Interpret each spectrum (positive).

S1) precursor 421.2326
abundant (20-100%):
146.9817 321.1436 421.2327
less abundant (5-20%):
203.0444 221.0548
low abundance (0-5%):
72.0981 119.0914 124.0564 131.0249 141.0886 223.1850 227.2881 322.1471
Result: C18H39NaO7P+; most likely C18H39O7P as [M+Na]+. No structure assigned. Likely class: Organic phosphoric acids and derivatives. Estimated probability 1.00. Retention time: 392 s.
Peaks: 141.0886 C6H14NaO2+ | 146.9817 C2H5NaO4P+ | 203.0444 C6H13NaO4P+ | 221.0548 C6H15NaO5P+ | 321.1436 C12H27NaO6P+ (C6H12O lost) | 421.2327 C18H39NaO7P+ (precursor)
Structure candidates for C18H39O7P [M+Na]+, most likely first: Tri(butoxyethyl)phosphate, CCCCOCCOP(=O)(OCCOCCCC)OCCOCCCC 0.17 | not listed 0.83

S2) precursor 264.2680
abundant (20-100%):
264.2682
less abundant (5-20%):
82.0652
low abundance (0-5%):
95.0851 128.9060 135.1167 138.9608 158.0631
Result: Composition C18H34N+; not identified further. Estimated probability 0.93. Retention time: 409 s.
Peaks: 82.0652 C5H8N+ (C13H26 lost) | 95.0851 C7H11+ (C11H23N lost) | 135.1167 C10H15+ (C8H19N lost) | 264.2682 C18H34N+ (precursor)
Structure candidates for C18H33N [M+H]+, most likely first: oleonitrile, CCCCCCCCC=CCCCCCCCC#N 0.09 | 1-nonyl-2-pentylpyrrole, CCCCCCCCCn1cccc1CCCCC 0.03 | not listed 0.88

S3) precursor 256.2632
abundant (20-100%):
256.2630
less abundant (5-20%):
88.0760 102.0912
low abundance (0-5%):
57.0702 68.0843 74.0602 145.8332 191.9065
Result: C16H34NO+; most likely C16H33NO as [M+H]+. No structure assigned. Estimated probability 0.95. Retention time: 454 s.
Peaks: 57.0702 C4H9+ (C12H25NO lost) | 74.0602 C3H8NO+ (C13H26 lost) | 88.0760 C4H10NO+ (C12H24 lost) | 102.0912 C5H12NO+ (C11H22 lost) | 256.2630 C16H34NO+ (precursor)
Structure candidates for C16H33NO [M+H]+, most likely first: Palmitamide, CCCCCCCCCCCCCCCC(N)=O 0.43 | 4-Dodecylmorpholine, CCCCCCCCCCCCN1CCOCC1 0.04 | not listed 0.53

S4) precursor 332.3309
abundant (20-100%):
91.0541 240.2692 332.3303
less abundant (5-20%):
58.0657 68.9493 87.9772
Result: Composition C23H42N+; not identified further. Likely class: Benzene and substituted derivatives. Estimated probability 1.00. Retention time: 427 s.
Peaks: 58.0657 C3H8N+ | 91.0541 C7H7+ | 240.2692 C16H34N+ (C7H8 lost) | 332.3303 C23H42N+ (precursor)

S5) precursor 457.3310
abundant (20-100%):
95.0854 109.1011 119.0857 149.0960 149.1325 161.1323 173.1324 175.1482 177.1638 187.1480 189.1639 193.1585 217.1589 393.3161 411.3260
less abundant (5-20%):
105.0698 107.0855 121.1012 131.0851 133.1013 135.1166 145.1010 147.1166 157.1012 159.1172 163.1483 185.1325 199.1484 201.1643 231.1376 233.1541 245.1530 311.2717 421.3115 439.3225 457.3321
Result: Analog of Betulonic acid (C=C(C)C1CCC2(C(=O)O)CCC3(C)C(CCC4C5(C)CCC(=O)C(C)(C)C5CCC43C)C12); mass difference +1.9793, +O -CH2. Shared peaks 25, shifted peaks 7. Formula C29H44O4, [M+H]+. Treat the relationship as a lead only. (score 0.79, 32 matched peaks). Retention time: 385 s.
Peaks: 95.0854 C7H11+ | 105.0698 C8H9+ | 107.0855 C8H11+ | 109.1011 C8H13+ | 119.0857 C9H11+ | 121.1012 C9H13+ | 131.0851 C10H11+ | 133.1013 C10H13+ | 135.1166 C10H15+ | 145.1010 C11H13+ | 147.1166 C11H15+ | 149.0960 C10H13O+ | 149.1325 C11H17+ | 157.1012 C12H13+ | 159.1172 C12H15+ | 161.1323 C12H17+ | 163.1483 C12H19+ | 173.1324 C13H17+ | 175.1482 C13H19+ | 177.1638 C13H21+ | 185.1325 C14H17+ | 187.1480 C14H19+ | 189.1639 C14H21+ | 193.1585 C13H21O+ | 201.1643 C15H21+ | 217.1589 C15H21O+ | 233.1541 C15H21O2+ | 393.3161 C28H41O+ (CH2O2 + H2O lost) | 411.3260 C28H43O2+ (CH2O2 lost) | 457.3321 C29H45O4+ (precursor)

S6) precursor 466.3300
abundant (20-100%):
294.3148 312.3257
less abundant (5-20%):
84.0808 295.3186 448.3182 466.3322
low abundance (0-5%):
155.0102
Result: C23H49NO6P+; most likely C23H48NO6P as [M+H]+. No structure assigned. Estimated probability 0.97. Retention time: 419 s.
Peaks: 84.0808 C5H10N+ | 294.3148 C20H40N+ (C3H9O6P lost) | 312.3257 C20H42NO+ (C3H7O5P lost) | 448.3182 C23H47NO5P+ (H2O lost) | 466.3322 C23H49NO6P+ (precursor)
Structure candidates for C23H48NO6P [M+H]+, most likely first: CCCCCCCCC=CCCCCCCCCNCCOP(=O)(O)OCC(O)CO (in silico) 0.09 | not listed 0.91

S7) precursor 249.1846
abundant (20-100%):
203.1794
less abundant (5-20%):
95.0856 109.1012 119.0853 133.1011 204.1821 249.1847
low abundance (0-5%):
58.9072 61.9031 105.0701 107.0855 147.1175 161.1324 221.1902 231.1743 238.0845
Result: C16H25O2+; most likely C16H24O2 as [M+H]+. No structure assigned. Estimated probability 0.93. Retention time: 448 s.
Peaks: 95.0856 C7H11+ (C9H14O2 lost) | 105.0701 C8H9+ (C8H16O2 lost) | 107.0855 C8H11+ (C8H14O2 lost) | 109.1012 C8H13+ (C8H12O2 lost) | 119.0853 C9H11+ (C7H14O2 lost) | 133.1011 C10H13+ (C6H12O2 lost) | 147.1175 C11H15+ (C5H10O2 lost) | 161.1324 C12H17+ (C4H8O2 lost) | 203.1794 C15H23+ (CH2O2 lost) | 221.1902 C15H25O+ (CO lost) | 231.1743 C16H23O+ (H2O lost) | 249.1847 C16H25O2+ (precursor)
Structure candidates for C16H24O2 [M+H]+, most likely first: CC1(C)CCCC2(C)C3CCOC(=O)C3=CCC12 0.06 | CC1=CCC2C(C)(C)CCCC23C(=O)OCCC13 0.04 | CC(C)C1CCC2(C)C(C)CC=C3C(=O)OC1C32 0.03 | not listed 0.87

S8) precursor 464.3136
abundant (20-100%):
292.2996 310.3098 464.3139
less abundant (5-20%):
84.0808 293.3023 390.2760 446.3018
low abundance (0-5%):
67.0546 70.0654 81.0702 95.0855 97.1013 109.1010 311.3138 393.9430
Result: C23H47NO6P+; most likely C23H46NO6P as [M+H]+. No structure assigned. Likely class: Glycerophospholipids. Estimated probability 0.97. Retention time: 391 s.
Peaks: 70.0654 C4H8N+ | 81.0702 C6H9+ | 84.0808 C5H10N+ | 109.1010 C8H13+ | 292.2996 C20H38N+ (C3H9O6P lost) | 310.3098 C20H40NO+ (C3H7O5P lost) | 390.2760 C20H41NO4P+ (C3H6O2 lost) | 446.3018 C23H45NO5P+ (H2O lost) | 464.3139 C23H47NO6P+ (precursor)
Structure candidates for C23H46NO6P [M+H]+, most likely first: CCCCCC=CCC=CCCCCCCCCNCCOP(=O)(O)OCC(O)CO (in silico) 0.13 | not listed 0.87

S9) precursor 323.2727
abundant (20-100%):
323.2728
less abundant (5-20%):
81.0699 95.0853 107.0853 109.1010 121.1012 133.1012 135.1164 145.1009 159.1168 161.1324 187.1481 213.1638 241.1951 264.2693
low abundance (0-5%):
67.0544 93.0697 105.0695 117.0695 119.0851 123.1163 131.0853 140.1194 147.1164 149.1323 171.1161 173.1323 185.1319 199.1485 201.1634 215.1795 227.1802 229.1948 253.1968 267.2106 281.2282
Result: Composition C24H35+; not identified further. Estimated probability 0.94. Retention time: 405 s.
Peaks: 67.0544 C5H7+ | 81.0699 C6H9+ | 93.0697 C7H9+ | 95.0853 C7H11+ | 105.0695 C8H9+ | 107.0853 C8H11+ | 109.1010 C8H13+ | 117.0695 C9H9+ | 119.0851 C9H11+ | 121.1012 C9H13+ | 123.1163 C9H15+ | 131.0853 C10H11+ (C14H24 lost) | 133.1012 C10H13+ (C14H22 lost) | 135.1164 C10H15+ (C14H20 lost) | 145.1009 C11H13+ (C13H22 lost) | 147.1164 C11H15+ (C13H20 lost) | 149.1323 C11H17+ (C13H18 lost) | 159.1168 C12H15+ (C12H20 lost) | 161.1324 C12H17+ (C12H18 lost) | 171.1161 C13H15+ (C11H20 lost) | 173.1323 C13H17+ (C11H18 lost) | 185.1319 C14H17+ (C10H18 lost) | 187.1481 C14H19+ (C10H16 lost) | 199.1485 C15H19+ (C9H16 lost) | 201.1634 C15H21+ (C9H14 lost) | 213.1638 C16H21+ (C8H14 lost) | 215.1795 C16H23+ (C8H12 lost) | 227.1802 C17H23+ (C7H12 lost) | 229.1948 C17H25+ (C7H10 lost) | 241.1951 C18H25+ (C6H10 lost) | 267.2106 C20H27+ (C4H8 lost) | 323.2728 C24H35+ (precursor)

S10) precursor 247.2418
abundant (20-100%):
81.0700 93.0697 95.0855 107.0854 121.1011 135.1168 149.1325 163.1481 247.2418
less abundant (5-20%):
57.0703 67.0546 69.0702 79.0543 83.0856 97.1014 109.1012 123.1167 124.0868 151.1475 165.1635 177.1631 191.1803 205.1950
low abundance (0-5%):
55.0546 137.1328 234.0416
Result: Composition C18H31+; not identified further. Estimated probability 1.00. Retention time: 416 s.
Peaks: 55.0546 C4H7+ (C14H24 lost) | 57.0703 C4H9+ (C14H22 lost) | 67.0546 C5H7+ (C13H24 lost) | 69.0702 C5H9+ (C13H22 lost) | 79.0543 C6H7+ (C12H24 lost) | 81.0700 C6H9+ (C12H22 lost) | 83.0856 C6H11+ (C12H20 lost) | 93.0697 C7H9+ (C11H22 lost) | 95.0855 C7H11+ (C11H20 lost) | 97.1014 C7H13+ (C11H18 lost) | 107.0854 C8H11+ (C10H20 lost) | 109.1012 C8H13+ (C10H18 lost) | 121.1011 C9H13+ (C9H18 lost) | 123.1167 C9H15+ (C9H16 lost) | 135.1168 C10H15+ (C8H16 lost) | 137.1328 C10H17+ (C8H14 lost) | 149.1325 C11H17+ (C7H14 lost) | 151.1475 C11H19+ (C7H12 lost) | 163.1481 C12H19+ (C6H12 lost) | 165.1635 C12H21+ (C6H10 lost) | 177.1631 C13H21+ (C5H10 lost) | 191.1803 C14H23+ (C4H8 lost) | 205.1950 C15H25+ (C3H6 lost) | 247.2418 C18H31+ (precursor)

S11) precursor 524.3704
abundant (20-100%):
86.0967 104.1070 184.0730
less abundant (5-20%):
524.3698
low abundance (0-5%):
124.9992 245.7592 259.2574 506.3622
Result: Fragments are those of a lysophosphatidylcholine. Mass fits LPC 18:0, C26H54NO7P, as [M+H]+. The spectrum gives chain length, not branching or attachment site. Retention time: 412 s.
Peaks: 86.0967 C5H12N+ | 104.1070 C5H14NO+ | 124.9992 C2H6O4P+ | 184.0730 C5H15NO4P+ | 524.3698 C26H55NO7P+ (precursor)

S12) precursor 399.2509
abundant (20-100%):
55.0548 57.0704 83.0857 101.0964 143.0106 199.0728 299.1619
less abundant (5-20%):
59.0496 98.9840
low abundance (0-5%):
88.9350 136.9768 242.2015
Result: C18H39O7P, seen as [M+H]+; assigned to Tri(butoxyethyl)phosphate, CCCCOCCOP(=O)(OCCOCCCC)OCCOCCCC. Estimated probability 0.97. Retention time: 391 s.
Peaks: 55.0548 C4H7+ | 57.0704 C4H9+ | 59.0496 C3H7O+ | 83.0857 C6H11+ | 98.9840 H4O4P+ | 101.0964 C6H13O+ | 143.0106 C2H8O5P+ | 199.0728 C6H16O5P+ | 299.1619 C12H28O6P+ (C6H12O lost)
Structure candidates for C18H39O7P [M+H]+, most likely first: Tri(butoxyethyl)phosphate, CCCCOCCOP(=O)(OCCOCCCC)OCCOCCCC 0.97 | not listed 0.03

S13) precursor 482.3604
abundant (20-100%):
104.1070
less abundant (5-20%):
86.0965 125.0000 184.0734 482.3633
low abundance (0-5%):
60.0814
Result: [M+H]+ of LPC O-16:0, C24H52NO6P; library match, given at the level the spectrum supports. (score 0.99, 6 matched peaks). Retention time: 384 s.
Peaks: 60.0814 C3H10N+ | 86.0965 C5H12N+ | 104.1070 C5H14NO+ | 125.0000 C2H6O4P+ | 184.0734 C5H15NO4P+ | 482.3633 C24H53NO6P+ (precursor)

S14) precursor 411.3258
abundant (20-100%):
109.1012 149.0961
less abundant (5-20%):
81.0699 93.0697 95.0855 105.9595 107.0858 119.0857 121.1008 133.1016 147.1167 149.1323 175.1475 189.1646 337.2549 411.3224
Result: Composition C28H43O2+; not identified further. Estimated probability 0.99. Retention time: 384 s.
Peaks: 81.0699 C6H9+ | 93.0697 C7H9+ | 95.0855 C7H11+ | 107.0858 C8H11+ | 109.1012 C8H13+ | 119.0857 C9H11+ | 121.1008 C9H13+ | 133.1016 C10H13+ | 147.1167 C11H15+ | 149.0961 C10H13O+ | 149.1323 C11H17+ | 175.1475 C13H19+ | 189.1646 C14H21+ | 411.3224 C28H43O2+ (precursor)

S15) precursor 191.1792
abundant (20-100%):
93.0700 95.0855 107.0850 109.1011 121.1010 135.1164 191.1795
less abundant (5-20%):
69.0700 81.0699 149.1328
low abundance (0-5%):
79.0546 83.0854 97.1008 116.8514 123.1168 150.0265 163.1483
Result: Composition C14H23+; not identified further. Estimated probability 1.00. Retention time: 419 s.
Peaks: 69.0700 C5H9+ (C9H14 lost) | 79.0546 C6H7+ (C8H16 lost) | 81.0699 C6H9+ (C8H14 lost) | 83.0854 C6H11+ (C8H12 lost) | 93.0700 C7H9+ (C7H14 lost) | 95.0855 C7H11+ (C7H12 lost) | 97.1008 C7H13+ (C7H10 lost) | 107.0850 C8H11+ (C6H12 lost) | 109.1011 C8H13+ (C6H10 lost) | 121.1010 C9H13+ (C5H10 lost) | 123.1168 C9H15+ (C5H8 lost) | 135.1164 C10H15+ (C4H8 lost) | 149.1328 C11H17+ (C3H6 lost) | 163.1483 C12H19+ (C2H4 lost) | 191.1795 C14H23+ (precursor)

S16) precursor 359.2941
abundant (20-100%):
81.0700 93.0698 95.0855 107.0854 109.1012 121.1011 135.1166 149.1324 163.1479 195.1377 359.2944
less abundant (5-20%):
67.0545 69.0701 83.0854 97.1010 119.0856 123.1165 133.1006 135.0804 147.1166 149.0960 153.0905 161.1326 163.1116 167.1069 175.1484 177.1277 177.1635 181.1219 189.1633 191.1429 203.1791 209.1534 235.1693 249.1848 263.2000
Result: [M+H-H2O]+ of Lithocholic acid (C24H40O3); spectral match. CC(CCC(=O)O)C1CCC2C3CCC4CC(O)CCC4(C)C3CCC12C. Retention time: 406 s.
Peaks: 67.0545 C5H7+ | 69.0701 C5H9+ | 81.0700 C6H9+ | 83.0854 C6H11+ | 93.0698 C7H9+ | 95.0855 C7H11+ | 97.1010 C7H13+ | 107.0854 C8H11+ | 109.1012 C8H13+ | 119.0856 C9H11+ | 121.1011 C9H13+ | 123.1165 C9H15+ | 133.1006 C10H13+ | 135.0804 C9H11O+ | 135.1166 C10H15+ | 147.1166 C11H15+ | 149.0960 C10H13O+ | 149.1324 C11H17+ | 153.0905 C9H13O2+ | 161.1326 C12H17+ (C12H22O2 lost) | 163.1116 C11H15O+ (C13H24O lost) | 163.1479 C12H19+ (C12H20O2 lost) | 167.1069 C10H15O2+ (C14H24 lost) | 175.1484 C13H19+ (C11H20O2 lost) | 177.1277 C12H17O+ (C12H22O lost) | 177.1635 C13H21+ (C11H18O2 lost) | 181.1219 C11H17O2+ (C13H22 lost) | 189.1633 C14H21+ (C10H18O2 lost) | 191.1429 C13H19O+ (C11H20O lost) | 195.1377 C12H19O2+ (C12H20 lost) | 203.1791 C15H23+ (C9H16O2 lost) | 209.1534 C13H21O2+ (C11H18 lost) | 235.1693 C15H23O2+ (C9H16 lost) | 249.1848 C16H25O2+ (C8H14 lost) | 263.2000 C17H27O2+ (C7H12 lost) | 359.2944 C24H39O2+ (precursor)

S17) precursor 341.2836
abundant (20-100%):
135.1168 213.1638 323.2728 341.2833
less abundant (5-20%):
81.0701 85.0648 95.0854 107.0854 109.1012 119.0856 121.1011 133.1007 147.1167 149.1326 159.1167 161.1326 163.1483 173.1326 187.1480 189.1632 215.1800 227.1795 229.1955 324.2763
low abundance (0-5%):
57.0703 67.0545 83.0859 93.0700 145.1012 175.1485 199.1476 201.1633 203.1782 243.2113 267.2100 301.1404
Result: Composition C24H37O+; not identified further. Likely class: Steroids and steroid derivatives. Estimated probability 1.00. Retention time: 407 s.
Peaks: 57.0703 C4H9+ | 67.0545 C5H7+ | 81.0701 C6H9+ | 83.0859 C6H11+ | 85.0648 C5H9O+ | 93.0700 C7H9+ | 95.0854 C7H11+ | 107.0854 C8H11+ | 109.1012 C8H13+ | 119.0856 C9H11+ | 121.1011 C9H13+ | 133.1007 C10H13+ | 135.1168 C10H15+ | 145.1012 C11H13+ (C13H24O lost) | 147.1167 C11H15+ (C13H22O lost) | 149.1326 C11H17+ (C13H20O lost) | 159.1167 C12H15+ (C12H22O lost) | 161.1326 C12H17+ (C12H20O lost) | 163.1483 C12H19+ (C12H18O lost) | 173.1326 C13H17+ (C11H20O lost) | 175.1485 C13H19+ (C11H18O lost) | 187.1480 C14H19+ (C10H18O lost) | 189.1632 C14H21+ (C10H16O lost) | 199.1476 C15H19+ (C9H18O lost) | 201.1633 C15H21+ (C9H16O lost) | 213.1638 C16H21+ (C8H16O lost) | 215.1800 C16H23+ (C8H14O lost) | 227.1795 C17H23+ (C7H14O lost) | 229.1955 C17H25+ (C7H12O lost) | 243.2113 C18H27+ (C6H10O lost) | 267.2100 C20H27+ (C4H10O lost) | 323.2728 C24H35+ (H2O lost) | 341.2833 C24H37O+ (precursor)
Structure candidates, most likely first: CC(CCC=O)C1CCC2C3CCC4CC(O)CCC4(C)C3=CCC12C as [M+H-H2O]+ 0.04 | CC(=O)CCCC1CCC2C3CC=C4CC(O)CCC4(C)C3CCC12C as [M+H-H2O]+ 0.03 | Lithocholic acid, CC(CCC(=O)O)C1CCC2C3CCC4CC(O)CCC4(C)C3CCC12C as [M+H-2H2O]+ 0.03 | not listed 0.90

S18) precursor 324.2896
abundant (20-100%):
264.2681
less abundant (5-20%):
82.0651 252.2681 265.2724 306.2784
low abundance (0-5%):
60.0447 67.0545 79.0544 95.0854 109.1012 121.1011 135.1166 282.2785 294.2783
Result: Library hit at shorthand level: Cer 18:1;O2/2:0 | C20H39NO3 | [M+H-H2O]+. Double-bond positions are not determined. Retention time: 408 s.
Peaks: 60.0447 C2H6NO+ | 67.0545 C5H7+ | 79.0544 C6H7+ | 95.0854 C7H11+ | 109.1012 C8H13+ | 121.1011 C9H13+ | 135.1166 C10H15+ (C10H23NO2 lost) | 252.2681 C17H34N+ (C3H4O2 lost) | 264.2681 C18H34N+ (C2H4O2 lost) | 282.2785 C18H36NO+ (C2H2O lost) | 294.2783 C19H36NO+ (CH2O lost) | 306.2784 C20H36NO+ (H2O lost)

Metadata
Organism: Rattus norvegicus
Mass spectrometer: Q Exactive
Preparation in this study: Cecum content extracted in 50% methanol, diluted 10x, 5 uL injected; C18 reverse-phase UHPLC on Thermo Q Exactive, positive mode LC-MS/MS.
Run details: setting: site MI; material: cecum; method: C18 reverse phase, positive mode, Q Exactive; extract: 50% MeOH
Data set: CMI - SEED - Cecum Metabolomics
